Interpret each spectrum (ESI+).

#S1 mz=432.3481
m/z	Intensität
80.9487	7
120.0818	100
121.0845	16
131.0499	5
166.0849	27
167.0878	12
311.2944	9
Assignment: C27H45NO3, [M+H]+, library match (level 2). SMILES CCCCCCCCCCCCCCCCCC(=O)NC(Cc1ccccc1)C(=O)O Chain isomers are possible. Eluted at 561 s.
Peak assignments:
- 131.0499 C9H7O+
- 120.0818 C8H10N+

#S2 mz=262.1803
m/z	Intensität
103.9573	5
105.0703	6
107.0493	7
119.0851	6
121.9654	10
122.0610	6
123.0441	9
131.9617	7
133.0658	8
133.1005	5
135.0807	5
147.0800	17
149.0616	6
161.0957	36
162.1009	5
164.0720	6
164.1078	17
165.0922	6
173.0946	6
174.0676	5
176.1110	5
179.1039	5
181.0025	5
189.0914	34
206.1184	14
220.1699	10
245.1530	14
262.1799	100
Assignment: Composition C16H24NO2+; not identified further. Eluted at 789 s.
Peak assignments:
- 262.1799 C16H24NO2+ (precursor)
- 220.1699 C14H22NO+ (loss of C2H2O)
- 206.1184 C12H16NO2+ (loss of C4H8)
- 189.0914 C12H13O2+ (loss of C4H11N)
- 174.0676 C11H10O2+•
- 165.0922 C10H13O2+ (loss of C6H11N)
- 164.1078 C10H14NO+ (loss of C6H10O)
- 164.0720 C9H10NO2+ (loss of C7H14)
- 161.0957 C11H13O+
- 147.0800 C10H11O+
- 135.0807 C9H11O+
- 133.0658 C9H9O+
- 123.0441 C7H7O2+
- 122.0610 C7H8NO+
- 119.0851 C9H11+
- 107.0493 C7H7O+
- 105.0703 C8H9+

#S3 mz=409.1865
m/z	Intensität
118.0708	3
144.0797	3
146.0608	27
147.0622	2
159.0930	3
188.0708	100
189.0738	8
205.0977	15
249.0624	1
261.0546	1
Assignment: Composition C22H25N4O4+; not identified further. Eluted at 57 s.
Candidates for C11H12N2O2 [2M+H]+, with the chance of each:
- 0.30 Tryptophan, NC(Cc1c[nH]c2ccccc12)C(=O)O
- 0.70 not listed
Peak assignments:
- 205.0977 C11H13N2O2+
- 188.0708 C11H10NO2+
- 146.0608 C9H8NO+

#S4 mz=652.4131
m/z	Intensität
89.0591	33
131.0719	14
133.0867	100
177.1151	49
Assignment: Composition C28H62NO15+; not identified further. Eluted at 238 s.
Peak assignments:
- 177.1151 C11H15NO+•
- 133.0867 C6H13O3+
- 89.0591 C4H9O2+

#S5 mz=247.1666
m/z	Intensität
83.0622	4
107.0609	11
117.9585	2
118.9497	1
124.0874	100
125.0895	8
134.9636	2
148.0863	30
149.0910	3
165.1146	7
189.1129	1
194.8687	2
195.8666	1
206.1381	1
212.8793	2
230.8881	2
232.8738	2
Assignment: Composition C12H19N6+; not identified further. Another ion of the same compound would help confirm this. Eluted at 792 s.
Peak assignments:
- 165.1146 C8H13N4+ (loss of C4H6N2)
- 124.0874 C6H10N3+
- 107.0609 C6H7N2+

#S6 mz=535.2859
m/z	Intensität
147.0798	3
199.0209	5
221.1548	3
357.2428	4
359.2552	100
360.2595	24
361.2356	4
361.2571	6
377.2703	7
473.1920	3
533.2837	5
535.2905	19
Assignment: Likely formula C27H44O9 ([M+Na]+, ion C27H44NaO9+). Eluted at 315 s.
Candidates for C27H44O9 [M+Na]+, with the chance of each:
- 0.09 Pregnanetriol 3a-O-b-glucuronide, CC(O)C1(O)CCC2C3CCC4CC(OC5OC(C(=O)O)C(O)C(O)C5O)CCC4(C)C3CCC21C
- 0.04 CC(O)C1CCC2C3CC(O)C4CC(OC5OC(C(=O)O)C(O)C(O)C5O)CCC4(C)C3CCC12C
- 0.87 not listed
Peak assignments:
- 377.2703 C23H37O4+
- 361.2356 C20H34NaO4+
- 359.2552 C21H36NaO3+
- 357.2428 C23H33O3+
- 199.0209 C6H8NaO6+

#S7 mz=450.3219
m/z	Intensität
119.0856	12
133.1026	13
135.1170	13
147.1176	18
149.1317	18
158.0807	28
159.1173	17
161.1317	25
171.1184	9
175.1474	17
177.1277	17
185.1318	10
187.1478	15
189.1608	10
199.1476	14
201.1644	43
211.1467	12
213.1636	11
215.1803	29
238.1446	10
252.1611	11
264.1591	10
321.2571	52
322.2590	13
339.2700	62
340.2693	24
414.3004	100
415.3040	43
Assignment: glycodeoxycholic acid, CC(CCC(=O)NCC(=O)O)C1CCC2C3CCC4CC(O)CCC4(C)C3CC(O)C12C or a close isomer (C26H43NO5, [M+H]+). Likely class: Steroids and steroid derivatives. Eluted at 347 s.
Candidates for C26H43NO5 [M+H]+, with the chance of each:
- 0.48 glycodeoxycholic acid, CC(CCC(=O)NCC(=O)O)C1CCC2C3CCC4CC(O)CCC4(C)C3CC(O)C12C
- 0.11 Glycoursodeoxycholic acid, CC(CCC(=O)NCC(=O)O)C1CCC2C3C(O)CC4CC(O)CCC4(C)C3CCC12C
- 0.05 Glycohyodeoxycholic acid, CC(CCC(=O)NCC(=O)O)C1CCC2C3CC(O)C4CC(O)CCC4(C)C3CCC12C
- 0.36 not listed
Peak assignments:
- 414.3004 C26H40NO3+ (loss of 2 H2O)
- 339.2700 C24H35O+
- 264.1591 C15H22NO3+
- 252.1611 C14H22NO3+
- 238.1446 C13H20NO3+
- 215.1803 C16H23+
- 213.1636 C16H21+
- 201.1644 C15H21+
- 187.1478 C14H19+
- 177.1277 C12H17O+
- 159.1173 C12H15+
- 158.0807 C7H12NO3+
- 147.1176 C11H15+
- 135.1170 C10H15+
- 119.0856 C9H11+

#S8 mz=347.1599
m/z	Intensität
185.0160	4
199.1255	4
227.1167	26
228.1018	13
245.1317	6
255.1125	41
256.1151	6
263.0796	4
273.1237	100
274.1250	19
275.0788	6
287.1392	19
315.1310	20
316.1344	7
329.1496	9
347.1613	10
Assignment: Likely formula C18H22N2O5 ([M+H]+, ion C18H23N2O5+). Eluted at 207 s.
Peak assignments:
- 347.1613 C18H23N2O5+ (precursor)
- 329.1496 C18H21N2O4+ (loss of H2O)
- 287.1392 C16H19N2O3+ (loss of C2H4O2)
- 273.1237 C15H17N2O3+ (loss of C3H6O2)
- 255.1125 C15H15N2O2+ (loss of C3H8O3)
- 228.1018 C14H14NO2+
- 227.1167 C11H17NO4+•

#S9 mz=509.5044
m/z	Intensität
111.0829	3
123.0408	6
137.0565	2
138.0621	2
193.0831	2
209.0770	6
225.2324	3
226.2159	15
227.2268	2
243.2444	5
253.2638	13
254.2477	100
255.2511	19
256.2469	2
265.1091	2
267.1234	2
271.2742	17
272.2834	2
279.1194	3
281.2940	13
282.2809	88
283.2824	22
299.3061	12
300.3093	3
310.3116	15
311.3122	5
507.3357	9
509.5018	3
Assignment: Likely formula C32H64N2O2 ([M+H]+, ion C32H65N2O2+). Likely class: Fatty Acyls. Eluted at 666 s.
Candidates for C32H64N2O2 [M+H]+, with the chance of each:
- 0.50 N-[2-(tetradecanoylamino)ethyl]hexadecanamide, CCCCCCCCCCCCCCCC(=O)NCCNC(=O)CCCCCCCCCCCCC
- 0.50 not listed
Peak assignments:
- 509.5018 C32H65N2O2+ (precursor)
- 310.3116 C20H40NO+
- 299.3061 C18H39N2O+
- 282.2809 C18H36NO+
- 271.2742 C16H35N2O+
- 254.2477 C16H32NO+
- 253.2638 C16H33N2+
- 243.2444 C14H31N2O+

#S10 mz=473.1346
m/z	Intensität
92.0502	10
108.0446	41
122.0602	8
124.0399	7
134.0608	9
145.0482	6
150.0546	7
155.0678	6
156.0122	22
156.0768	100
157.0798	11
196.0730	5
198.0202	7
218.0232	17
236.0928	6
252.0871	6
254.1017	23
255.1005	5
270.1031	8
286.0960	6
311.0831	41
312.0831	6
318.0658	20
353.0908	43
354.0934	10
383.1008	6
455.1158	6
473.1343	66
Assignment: Likely formula C18H24N4O9S ([M+H]+, ion C18H25N4O9S+). Eluted at 219 s.
Candidates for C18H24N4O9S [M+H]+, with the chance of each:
- 0.18 COc1cc(NS(=O)(=O)c2ccc(NC3OC(CO)C(O)C(O)C3O)cc2)nc(OC)n1 (in silico)
- 0.82 not listed
Peak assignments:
- 473.1343 C18H25N4O9S+ (precursor)
- 383.1008 C18H15N4O6+ (loss of H10O3S)
- 353.0908 C13H21O9S+
- 318.0658 C12H16NO7S+
- 312.0831 C12H14N3O7+
- 286.0960 C9H20NO7S+
- 254.1017 C10H14N4O4+•
- 252.0871 C12H14NO5+
- 236.0928 C12H14NO4+
- 218.0232 C6H8N3O4S+
- 196.0730 C8H10N3O3+
- 156.0768 C6H10N3O2+
- 156.0122 C6H6NO2S+
- 150.0546 C8H8NO2+
- 134.0608 C8H8NO+
- 124.0399 C6H6NO2+
- 122.0602 C7H8NO+
- 108.0446 C6H6NO+
- 92.0502 C6H6N+

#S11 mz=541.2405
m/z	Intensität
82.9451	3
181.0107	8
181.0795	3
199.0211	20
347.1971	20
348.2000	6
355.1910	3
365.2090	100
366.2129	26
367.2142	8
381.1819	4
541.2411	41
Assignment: Likely formula C28H38O9 ([M+Na]+, ion C28H38NaO9+). Eluted at 411 s.
Peak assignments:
- 541.2411 C28H38NaO9+ (precursor)
- 365.2090 C22H30NaO3+
- 199.0211 C6H8NaO6+
- 181.0107 C6H6NaO5+

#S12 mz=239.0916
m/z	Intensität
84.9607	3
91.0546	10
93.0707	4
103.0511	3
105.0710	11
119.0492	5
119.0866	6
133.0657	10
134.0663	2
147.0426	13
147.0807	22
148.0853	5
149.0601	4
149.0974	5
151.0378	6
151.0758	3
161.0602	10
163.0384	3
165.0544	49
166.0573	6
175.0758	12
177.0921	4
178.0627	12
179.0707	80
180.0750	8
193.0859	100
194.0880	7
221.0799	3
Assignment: Likely formula C12H14O5 ([M+H]+, ion C12H15O5+). Eluted at 228 s.
Candidates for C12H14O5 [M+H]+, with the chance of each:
- 0.35 3-carboxy-4-methyl-5-propylene-2-furanpropanoic acid, CC=Cc1oc(CCC(=O)O)c(C(=O)O)c1C
- 0.05 3,4-dimethyl-5-carboxyethyl-2-furanacrylic acid, Cc1c(C=CC(=O)O)oc(CCC(=O)O)c1C
- 0.60 not listed
Peak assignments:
- 193.0859 C11H13O3+ (loss of CH2O2)
- 179.0707 C10H11O3+ (loss of C2H4O2)
- 178.0627 C10H10O3+•
- 175.0758 C11H11O2+ (loss of CH2O2 + H2O)
- 165.0544 C9H9O3+ (loss of C3H6O2)
- 161.0602 C10H9O2+ (loss of C2H6O3)
- 149.0974 C10H13O+ (loss of C2H2O4)
- 147.0807 C10H11O+ (loss of C2H4O4)
- 133.0657 C9H9O+
- 119.0866 C9H11+
- 119.0492 C8H7O+
- 105.0710 C8H9+
- 91.0546 C7H7+

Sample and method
Sample origin: Homo sapiens
Instrument: maXis
Preparation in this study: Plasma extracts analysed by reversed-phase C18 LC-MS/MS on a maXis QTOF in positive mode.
Method: C18 reversed phase, positive mode, maXis QTOF
Material: blood plasma
Study: ONR - Human-Plasma - QTOF
Tags: human, plasma
MassIVE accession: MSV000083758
